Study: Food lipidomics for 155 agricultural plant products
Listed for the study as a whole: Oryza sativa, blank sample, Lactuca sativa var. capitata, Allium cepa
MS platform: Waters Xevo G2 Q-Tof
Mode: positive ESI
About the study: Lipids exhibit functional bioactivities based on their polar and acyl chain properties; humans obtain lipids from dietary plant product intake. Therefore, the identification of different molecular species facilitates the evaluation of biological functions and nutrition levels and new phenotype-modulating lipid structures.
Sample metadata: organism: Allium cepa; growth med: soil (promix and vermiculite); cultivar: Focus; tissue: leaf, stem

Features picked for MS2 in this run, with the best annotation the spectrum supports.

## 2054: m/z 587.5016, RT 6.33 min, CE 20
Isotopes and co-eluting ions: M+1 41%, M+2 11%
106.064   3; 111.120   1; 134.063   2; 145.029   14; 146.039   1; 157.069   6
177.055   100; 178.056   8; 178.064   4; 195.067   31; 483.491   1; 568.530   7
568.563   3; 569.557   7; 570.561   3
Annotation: Not annotated.

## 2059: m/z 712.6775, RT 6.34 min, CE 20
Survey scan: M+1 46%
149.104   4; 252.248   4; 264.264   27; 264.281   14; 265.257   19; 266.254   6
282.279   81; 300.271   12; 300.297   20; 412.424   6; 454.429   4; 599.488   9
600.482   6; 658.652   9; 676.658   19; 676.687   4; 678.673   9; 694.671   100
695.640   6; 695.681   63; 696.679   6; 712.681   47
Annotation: Likely formula C44H89NO5 ([M+H]+, ion C44H90NO5+). Confidence 0.91.
Fragment ions: 712.681 = C44H90NO5+ (precursor); 694.671 = C44H88NO4+ (H2O lost); 676.658 = C44H86NO3+ (2 H2O lost); 658.652 = C44H84NO2+ (3 H2O lost); 454.429 = C28H56NO3+; 282.279 = C18H36NO+

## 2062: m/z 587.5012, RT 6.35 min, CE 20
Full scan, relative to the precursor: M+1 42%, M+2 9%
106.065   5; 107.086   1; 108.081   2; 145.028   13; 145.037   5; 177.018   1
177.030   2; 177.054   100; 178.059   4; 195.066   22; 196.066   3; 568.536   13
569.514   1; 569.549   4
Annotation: Ion formula C38H67O4+; adduct and structure open. Confidence 0.99.
Fragment ions: 195.066 = C10H11O4+; 177.054 = C10H9O3+; 145.028 = C9H5O2+

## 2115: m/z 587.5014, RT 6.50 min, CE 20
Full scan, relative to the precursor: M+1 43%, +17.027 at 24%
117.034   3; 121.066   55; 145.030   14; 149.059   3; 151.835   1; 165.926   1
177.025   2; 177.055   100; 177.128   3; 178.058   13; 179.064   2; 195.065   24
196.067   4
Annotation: Ion formula C38H67O4+; adduct and structure open. Confidence 0.99.
Fragment ions: 195.065 = C10H11O4+; 177.055 = C10H9O3+; 121.066 = C8H9O+

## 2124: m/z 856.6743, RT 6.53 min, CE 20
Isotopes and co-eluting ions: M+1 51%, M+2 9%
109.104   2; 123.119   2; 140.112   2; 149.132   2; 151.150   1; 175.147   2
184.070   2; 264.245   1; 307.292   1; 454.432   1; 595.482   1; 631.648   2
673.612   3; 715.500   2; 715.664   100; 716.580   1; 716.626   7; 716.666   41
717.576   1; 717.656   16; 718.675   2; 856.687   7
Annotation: phosphatidylethanolamine; PE 44:2; C49H94NO8P; [M+H]+.
Fragment ions: 856.687 = C49H95NO8P+ (precursor); 716.626 = C42H87NO5P+; 715.664 = C47H87O4+

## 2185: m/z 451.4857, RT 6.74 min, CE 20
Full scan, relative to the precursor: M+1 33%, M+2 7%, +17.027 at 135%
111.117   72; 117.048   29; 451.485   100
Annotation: Ion formula C31H63O+; adduct and structure open. This ion alone may not settle the call. Confidence 0.94.
Fragment ions: 451.485 = C31H63O+ (precursor); 111.117 = C8H15+

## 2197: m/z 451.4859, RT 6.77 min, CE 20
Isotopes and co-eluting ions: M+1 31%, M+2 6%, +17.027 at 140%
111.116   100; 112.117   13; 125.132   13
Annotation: Ion formula C31H63O+; adduct and structure open. This ion alone may not settle the call. Confidence 0.97.
Fragment ions: 125.132 = C9H17+; 111.116 = C8H15+

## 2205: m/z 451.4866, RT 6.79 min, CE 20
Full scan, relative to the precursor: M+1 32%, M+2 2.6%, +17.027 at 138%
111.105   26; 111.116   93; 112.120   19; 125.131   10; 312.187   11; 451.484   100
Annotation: Ion formula C31H63O+; adduct and structure open. This ion alone may not settle the call. Confidence 0.96.
Fragment ions: 451.484 = C31H63O+ (precursor); 111.116 = C8H15+

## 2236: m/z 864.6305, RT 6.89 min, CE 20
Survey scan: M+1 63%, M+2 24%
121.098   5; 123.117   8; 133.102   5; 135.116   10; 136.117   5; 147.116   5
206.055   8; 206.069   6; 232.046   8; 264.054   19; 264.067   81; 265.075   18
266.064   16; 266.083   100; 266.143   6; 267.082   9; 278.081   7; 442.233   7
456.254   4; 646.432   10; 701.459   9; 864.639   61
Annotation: Unknown.

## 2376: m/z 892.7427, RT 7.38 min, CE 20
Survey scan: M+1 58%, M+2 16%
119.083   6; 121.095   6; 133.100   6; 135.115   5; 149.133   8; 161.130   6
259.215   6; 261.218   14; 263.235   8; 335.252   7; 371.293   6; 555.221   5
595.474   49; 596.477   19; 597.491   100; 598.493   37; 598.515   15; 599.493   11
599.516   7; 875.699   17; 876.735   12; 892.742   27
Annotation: Likely formula C57H94O6 ([M+NH4]+, ion C57H98NO6+). Confidence 0.94.
Fragment ions: 892.742 = C57H98NO6+ (precursor); 599.493 = C38H65NO4+•; 597.491 = C39H65O4+; 595.474 = C39H63O4+; 371.293 = C25H39O2+; 149.133 = C11H17+

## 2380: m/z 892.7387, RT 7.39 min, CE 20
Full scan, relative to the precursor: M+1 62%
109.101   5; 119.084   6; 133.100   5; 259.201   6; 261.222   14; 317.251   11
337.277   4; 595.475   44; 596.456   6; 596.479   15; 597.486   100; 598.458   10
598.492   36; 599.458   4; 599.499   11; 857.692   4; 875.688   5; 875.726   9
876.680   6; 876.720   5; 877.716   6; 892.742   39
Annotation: Lipid: TG 54:8 (C57H94O6, [M+NH4]+).
Fragment ions: 892.742 = C57H98NO6+ (precursor); 599.499 = C39H67O4+; 598.458 = C38H62O5+•; 597.486 = C39H65O4+; 595.475 = C39H63O4+; 261.222 = C18H29O+; 109.101 = C8H13+

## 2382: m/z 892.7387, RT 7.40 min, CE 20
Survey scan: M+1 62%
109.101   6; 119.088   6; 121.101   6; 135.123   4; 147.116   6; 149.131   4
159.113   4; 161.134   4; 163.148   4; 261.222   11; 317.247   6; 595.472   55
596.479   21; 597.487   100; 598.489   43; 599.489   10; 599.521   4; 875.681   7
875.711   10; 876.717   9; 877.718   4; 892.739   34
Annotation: [M+NH4]+ of TG 54:8, C57H94O6 (rule-based lipid annotation).
Fragment ions: 892.739 = C57H98NO6+ (precursor); 875.711 = C57H95O6+ (NH3 lost); 599.489 = C38H65NO4+•; 597.487 = C39H65O4+; 596.479 = C39H64O4+•; 595.472 = C39H63O4+; 317.247 = C21H33O2+; 261.222 = C18H29O+; 163.148 = C12H19+; 161.134 = C12H17+; 147.116 = C11H15+; 121.101 = C9H13+; 109.101 = C8H13+

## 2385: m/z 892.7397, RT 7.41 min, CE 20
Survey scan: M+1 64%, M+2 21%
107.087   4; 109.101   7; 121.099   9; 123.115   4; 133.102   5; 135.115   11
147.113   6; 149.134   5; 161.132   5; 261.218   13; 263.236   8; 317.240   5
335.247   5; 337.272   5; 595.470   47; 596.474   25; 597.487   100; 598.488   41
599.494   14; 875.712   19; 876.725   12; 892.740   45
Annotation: Lipid: TG 54:8 (C57H94O6, [M+NH4]+).
Fragment ions: 892.740 = C57H98NO6+ (precursor); 876.725 = C57H96O6+•; 875.712 = C57H95O6+ (NH3 lost); 597.487 = C39H65O4+; 595.470 = C39H63O4+; 337.272 = C21H37O3+; 263.236 = C18H31O+; 161.132 = C12H17+; 149.134 = C11H17+; 109.101 = C8H13+; 107.087 = C8H11+

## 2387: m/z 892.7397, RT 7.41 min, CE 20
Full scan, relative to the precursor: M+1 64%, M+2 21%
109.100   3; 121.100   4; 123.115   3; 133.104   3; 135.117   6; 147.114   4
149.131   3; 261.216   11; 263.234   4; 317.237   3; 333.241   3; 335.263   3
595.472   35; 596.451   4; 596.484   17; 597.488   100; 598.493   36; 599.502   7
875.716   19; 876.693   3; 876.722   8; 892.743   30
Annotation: triacylglycerol; TG 54:8; C57H94O6; [M+NH4]+.
Fragment ions: 892.743 = C57H98NO6+ (precursor); 875.716 = C57H95O6+ (NH3 lost); 599.502 = C39H67O4+; 597.488 = C39H65O4+; 596.484 = C39H64O4+•; 595.472 = C39H63O4+; 135.117 = C10H15+

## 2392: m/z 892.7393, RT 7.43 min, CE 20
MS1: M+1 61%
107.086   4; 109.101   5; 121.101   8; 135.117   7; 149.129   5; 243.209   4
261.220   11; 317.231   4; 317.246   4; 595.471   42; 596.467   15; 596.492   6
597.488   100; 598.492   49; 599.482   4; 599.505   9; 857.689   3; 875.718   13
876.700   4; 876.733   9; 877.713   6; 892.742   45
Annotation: [M+NH4]+ of TG 54:8, C57H94O6 (rule-based lipid annotation).
Fragment ions: 892.742 = C57H98NO6+ (precursor); 875.718 = C57H95O6+ (NH3 lost); 599.505 = C39H67O4+; 597.488 = C39H65O4+; 596.492 = C35H66NO6+; 596.467 = C38H62NO4+; 595.471 = C39H63O4+; 317.246 = C21H33O2+; 261.220 = C18H29O+; 243.209 = C18H27+; 135.117 = C10H15+; 121.101 = C9H13+; 109.101 = C8H13+

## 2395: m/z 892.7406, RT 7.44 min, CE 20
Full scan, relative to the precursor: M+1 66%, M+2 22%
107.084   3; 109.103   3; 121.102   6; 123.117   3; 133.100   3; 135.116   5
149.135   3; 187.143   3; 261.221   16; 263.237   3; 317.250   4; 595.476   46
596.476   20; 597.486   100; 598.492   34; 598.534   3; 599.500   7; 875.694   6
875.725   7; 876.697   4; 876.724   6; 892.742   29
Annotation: [M+NH4]+ of TG 54:8, C57H94O6 (rule-based lipid annotation). Only the total of carbons and double bonds is known.
Fragment ions: 892.742 = C57H98NO6+ (precursor); 599.500 = C39H67O4+; 597.486 = C39H65O4+; 595.476 = C39H63O4+; 261.221 = C18H29O+; 135.116 = C10H15+; 121.102 = C9H13+

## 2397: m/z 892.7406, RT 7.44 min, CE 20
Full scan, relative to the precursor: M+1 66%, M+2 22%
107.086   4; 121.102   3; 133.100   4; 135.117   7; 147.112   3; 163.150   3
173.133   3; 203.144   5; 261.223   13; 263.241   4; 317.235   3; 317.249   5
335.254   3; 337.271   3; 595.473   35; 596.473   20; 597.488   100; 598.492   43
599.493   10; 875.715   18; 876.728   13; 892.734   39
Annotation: Level 3: TG 54:8 | C57H94O6 | [M+NH4]+.
Fragment ions: 892.734 = C57H98NO6+ (precursor); 875.715 = C57H95O6+ (NH3 lost); 597.488 = C39H65O4+; 595.473 = C39H63O4+; 317.249 = C21H33O2+; 261.223 = C18H29O+; 203.144 = C14H19O+; 135.117 = C10H15+; 133.100 = C10H13+

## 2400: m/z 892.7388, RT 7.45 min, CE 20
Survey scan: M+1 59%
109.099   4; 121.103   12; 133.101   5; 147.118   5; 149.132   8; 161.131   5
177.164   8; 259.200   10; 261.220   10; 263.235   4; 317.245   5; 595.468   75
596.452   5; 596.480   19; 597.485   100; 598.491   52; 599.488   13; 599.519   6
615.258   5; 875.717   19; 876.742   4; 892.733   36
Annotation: [M+NH4]+ of TG 54:8, C57H94O6 (rule-based lipid annotation).
Fragment ions: 892.733 = C57H98NO6+ (precursor); 875.717 = C57H95O6+ (NH3 lost); 599.519 = C43H67O+; 598.491 = C39H66O4+•; 597.485 = C39H65O4+; 596.480 = C39H64O4+•; 595.468 = C39H63O4+; 263.235 = C18H31O+; 261.220 = C18H29O+; 177.164 = C13H21+; 161.131 = C12H17+; 149.132 = C11H17+; 133.101 = C10H13+

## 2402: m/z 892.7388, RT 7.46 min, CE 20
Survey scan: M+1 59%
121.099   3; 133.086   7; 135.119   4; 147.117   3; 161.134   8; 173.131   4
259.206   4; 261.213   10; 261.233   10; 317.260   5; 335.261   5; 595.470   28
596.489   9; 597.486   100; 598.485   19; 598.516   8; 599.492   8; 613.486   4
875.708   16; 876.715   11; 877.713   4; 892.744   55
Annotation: triacylglycerol; TG 54:8; C57H94O6; [M+NH4]+.
Fragment ions: 892.744 = C57H98NO6+ (precursor); 876.715 = C57H96O6+•; 875.708 = C57H95O6+ (NH3 lost); 613.486 = C39H65O5+; 598.485 = C38H64NO4+; 597.486 = C39H65O4+; 596.489 = C35H66NO6+; 595.470 = C39H63O4+

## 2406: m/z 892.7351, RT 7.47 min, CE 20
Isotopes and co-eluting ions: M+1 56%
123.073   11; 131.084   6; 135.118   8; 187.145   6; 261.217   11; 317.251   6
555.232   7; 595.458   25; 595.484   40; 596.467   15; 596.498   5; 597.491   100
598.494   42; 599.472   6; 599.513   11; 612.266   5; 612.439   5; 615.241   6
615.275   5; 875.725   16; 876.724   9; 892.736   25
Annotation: Ion formula C57H98NO6+; adduct and structure open. Class: Glycerolipids. Confidence 0.99.
Fragment ions: 892.736 = C57H98NO6+ (precursor); 597.491 = C39H65O4+; 596.467 = C38H62NO4+; 595.484 = C35H65NO6+•; 595.458 = C38H61NO4+•
